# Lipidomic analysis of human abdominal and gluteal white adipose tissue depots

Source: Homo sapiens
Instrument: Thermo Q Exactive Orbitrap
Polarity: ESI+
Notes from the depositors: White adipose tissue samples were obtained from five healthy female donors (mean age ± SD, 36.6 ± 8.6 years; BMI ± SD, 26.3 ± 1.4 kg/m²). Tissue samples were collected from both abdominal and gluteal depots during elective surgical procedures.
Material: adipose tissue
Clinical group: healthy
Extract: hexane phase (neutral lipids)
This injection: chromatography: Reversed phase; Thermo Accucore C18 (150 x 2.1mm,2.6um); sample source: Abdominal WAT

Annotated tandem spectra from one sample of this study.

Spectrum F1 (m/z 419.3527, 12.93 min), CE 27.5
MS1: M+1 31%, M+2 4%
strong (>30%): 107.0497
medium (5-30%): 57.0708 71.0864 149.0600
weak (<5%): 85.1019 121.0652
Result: Ion formula C27H47O3+; adduct and structure open. Likely class: Fatty Acyls. (p = 1.00).
Annotated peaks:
- m/z 57.0708 C4H9+
- m/z 71.0864 C5H11+
- m/z 85.1019 C6H13+
- m/z 107.0497 C7H7O+
- m/z 121.0652 C8H9O+
- m/z 149.0600 C9H9O2+

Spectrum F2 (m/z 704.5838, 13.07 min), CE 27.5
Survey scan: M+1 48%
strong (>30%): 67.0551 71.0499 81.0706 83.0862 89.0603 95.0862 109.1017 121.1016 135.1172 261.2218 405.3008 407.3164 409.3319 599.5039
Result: C43H78NO6+; most likely C43H74O6 as [M+NH4]+. No structure assigned. Likely class: Glycerolipids. (p = 0.98).
Annotated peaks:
- m/z 67.0551 C5H7+
- m/z 71.0499 C4H7O+
- m/z 81.0706 C6H9+
- m/z 83.0862 C6H11+
- m/z 95.0862 C7H11+
- m/z 109.1017 C8H13+
- m/z 261.2218 C18H29O+
- m/z 405.3008 C25H41O4+
- m/z 407.3164 C25H43O4+
- m/z 409.3319 C25H45O4+

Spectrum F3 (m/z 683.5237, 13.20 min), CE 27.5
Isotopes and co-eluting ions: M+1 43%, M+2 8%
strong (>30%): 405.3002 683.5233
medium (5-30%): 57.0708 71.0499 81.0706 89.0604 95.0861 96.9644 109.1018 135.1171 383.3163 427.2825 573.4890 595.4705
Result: C41H72NaO6+; most likely C41H72O6 as [M+Na]+. No structure assigned. Likely class: Glycerolipids. (p = 0.93).
Annotated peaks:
- m/z 57.0708 C4H9+
- m/z 71.0499 C4H7O+
- m/z 81.0706 C6H9+
- m/z 95.0861 C7H11+
- m/z 109.1018 C8H13+
- m/z 405.3002 C23H42NaO4+
- m/z 427.2825 C25H40NaO4+
- m/z 595.4705 C37H64NaO4+ (C4H8O2 lost)
- m/z 683.5233 C41H72NaO6+ precursor

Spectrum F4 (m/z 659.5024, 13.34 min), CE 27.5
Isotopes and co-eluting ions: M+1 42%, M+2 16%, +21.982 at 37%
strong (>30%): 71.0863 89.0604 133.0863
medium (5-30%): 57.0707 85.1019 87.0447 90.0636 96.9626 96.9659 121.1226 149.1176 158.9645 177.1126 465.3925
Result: Best ion formula, uncertain: C39H72KO5+.
Annotated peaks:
- m/z 57.0707 C4H9+
- m/z 71.0863 C5H11+
- m/z 85.1019 C6H13+
- m/z 87.0447 C4H7O2+
- m/z 149.1176 C7H17O3+

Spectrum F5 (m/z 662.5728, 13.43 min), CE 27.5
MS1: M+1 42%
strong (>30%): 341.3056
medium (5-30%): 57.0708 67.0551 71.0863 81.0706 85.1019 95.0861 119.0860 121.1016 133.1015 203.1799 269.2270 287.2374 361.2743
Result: Level 3: C41H72O5 | [M+NH4]+ | DG 18:0_20:4 or isomer. (diacylglycerol).
Annotated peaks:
- m/z 95.0861 C7H11+
- m/z 119.0860 C9H11+
- m/z 133.1015 C10H13+
- m/z 203.1799 C15H23+
- m/z 269.2270 C20H29+
- m/z 287.2374 C20H31O+
- m/z 341.3056 C21H41O3+
- m/z 361.2743 C23H37O3+

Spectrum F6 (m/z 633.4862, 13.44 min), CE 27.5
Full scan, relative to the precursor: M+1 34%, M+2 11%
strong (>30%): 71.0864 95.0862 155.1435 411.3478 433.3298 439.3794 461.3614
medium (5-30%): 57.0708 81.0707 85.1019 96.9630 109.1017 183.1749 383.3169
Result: Best ion formula, uncertain: C37H70KO5+.
Annotated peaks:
- m/z 57.0708 C4H9+
- m/z 71.0864 C5H11+
- m/z 81.0707 C6H9+
- m/z 85.1019 C6H13+
- m/z 95.0862 C7H11+
- m/z 109.1017 C8H13+
- m/z 155.1435 C10H19O+
- m/z 183.1749 C12H23O+
- m/z 383.3169 C23H43O4+
- m/z 411.3478 C25H47O4+
- m/z 439.3794 C27H51O4+

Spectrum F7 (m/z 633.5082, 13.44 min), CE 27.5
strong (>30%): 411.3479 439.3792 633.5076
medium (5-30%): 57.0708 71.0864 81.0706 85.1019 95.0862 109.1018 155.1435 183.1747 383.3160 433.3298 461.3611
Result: Best ion formula, uncertain: C37H70NaO6+.
Annotated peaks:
- m/z 57.0708 C4H9+
- m/z 71.0864 C5H11+
- m/z 81.0706 C6H9+
- m/z 85.1019 C6H13+
- m/z 95.0862 C7H11+
- m/z 109.1018 C8H13+
- m/z 155.1435 C10H19O+
- m/z 183.1747 C12H23O+
- m/z 383.3160 C21H44NaO4+
- m/z 433.3298 C25H46NaO4+
- m/z 461.3611 C27H50NaO4+
- m/z 633.5076 C37H70NaO6+ precursor

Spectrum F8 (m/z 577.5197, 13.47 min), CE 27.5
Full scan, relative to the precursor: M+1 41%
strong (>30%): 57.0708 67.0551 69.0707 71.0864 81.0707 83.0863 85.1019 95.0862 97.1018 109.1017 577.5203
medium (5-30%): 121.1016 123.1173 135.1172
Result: Ion formula C37H69O4+; adduct and structure open. Likely class: Glycerolipids. (p = 1.00).
Annotated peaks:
- m/z 57.0708 C4H9+
- m/z 67.0551 C5H7+
- m/z 69.0707 C5H9+
- m/z 71.0864 C5H11+
- m/z 81.0707 C6H9+
- m/z 83.0863 C6H11+
- m/z 85.1019 C6H13+
- m/z 95.0862 C7H11+
- m/z 97.1018 C7H13+
- m/z 109.1017 C8H13+
- m/z 577.5203 C37H69O4+ precursor

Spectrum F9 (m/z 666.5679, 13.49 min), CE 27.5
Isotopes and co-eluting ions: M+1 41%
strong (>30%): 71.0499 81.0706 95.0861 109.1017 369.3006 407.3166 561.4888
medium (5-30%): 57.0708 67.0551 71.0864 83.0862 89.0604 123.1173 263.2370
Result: C40H76NO6+; most likely C40H72O6 as [M+NH4]+. No structure assigned. Likely class: Glycerolipids. (p = 0.97).
Annotated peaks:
- m/z 57.0708 C4H9+
- m/z 67.0551 C5H7+
- m/z 71.0499 C4H7O+
- m/z 71.0864 C5H11+
- m/z 81.0706 C6H9+
- m/z 83.0862 C6H11+
- m/z 95.0861 C7H11+
- m/z 109.1017 C8H13+
- m/z 369.3006 C22H41O4+
- m/z 407.3166 C25H43O4+
- m/z 561.4888 C36H65O4+

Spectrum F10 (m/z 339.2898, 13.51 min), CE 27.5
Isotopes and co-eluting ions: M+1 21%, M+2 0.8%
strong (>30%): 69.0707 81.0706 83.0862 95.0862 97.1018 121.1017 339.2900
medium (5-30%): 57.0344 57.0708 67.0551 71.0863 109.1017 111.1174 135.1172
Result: Ion formula C21H39O3+; adduct and structure open. Likely class: Glycerolipids. May be an in-source fragment. (p = 1.00).
Annotated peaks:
- m/z 57.0344 C3H5O+
- m/z 57.0708 C4H9+
- m/z 67.0551 C5H7+
- m/z 69.0707 C5H9+
- m/z 71.0863 C5H11+
- m/z 81.0706 C6H9+
- m/z 83.0862 C6H11+
- m/z 95.0862 C7H11+
- m/z 97.1018 C7H13+
- m/z 109.1017 C8H13+
- m/z 111.1174 C8H15+
- m/z 339.2900 C21H39O3+ precursor

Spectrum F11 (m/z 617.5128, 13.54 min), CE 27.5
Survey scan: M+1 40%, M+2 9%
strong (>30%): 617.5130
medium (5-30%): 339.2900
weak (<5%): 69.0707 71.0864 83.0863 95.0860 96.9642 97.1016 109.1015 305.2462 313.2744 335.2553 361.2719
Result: Ion formula C37H70NaO5+; adduct and structure open. Likely class: Glycerolipids. (p = 1.00).
Annotated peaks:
- m/z 69.0707 C5H9+
- m/z 71.0864 C5H11+
- m/z 83.0863 C6H11+
- m/z 95.0860 C7H11+
- m/z 97.1016 C7H13+
- m/z 109.1015 C8H13+
- m/z 305.2462 C18H34NaO2+
- m/z 313.2744 C19H37O3+
- m/z 361.2719 C21H38NaO3+
- m/z 617.5130 C37H70NaO5+ precursor

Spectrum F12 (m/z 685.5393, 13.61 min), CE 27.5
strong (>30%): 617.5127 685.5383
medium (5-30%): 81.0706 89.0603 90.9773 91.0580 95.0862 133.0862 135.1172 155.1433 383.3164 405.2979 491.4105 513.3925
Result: C41H74NaO6+; most likely C41H74O6 as [M+Na]+. No structure assigned. Likely class: Glycerolipids. (p = 0.95).
Annotated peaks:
- m/z 81.0706 C6H9+
- m/z 95.0862 C7H11+
- m/z 155.1433 C10H19O+
- m/z 513.3925 C31H54NaO4+
- m/z 617.5127 C37H70NaO5+ (C4H4O lost)
- m/z 685.5383 C41H74NaO6+ precursor
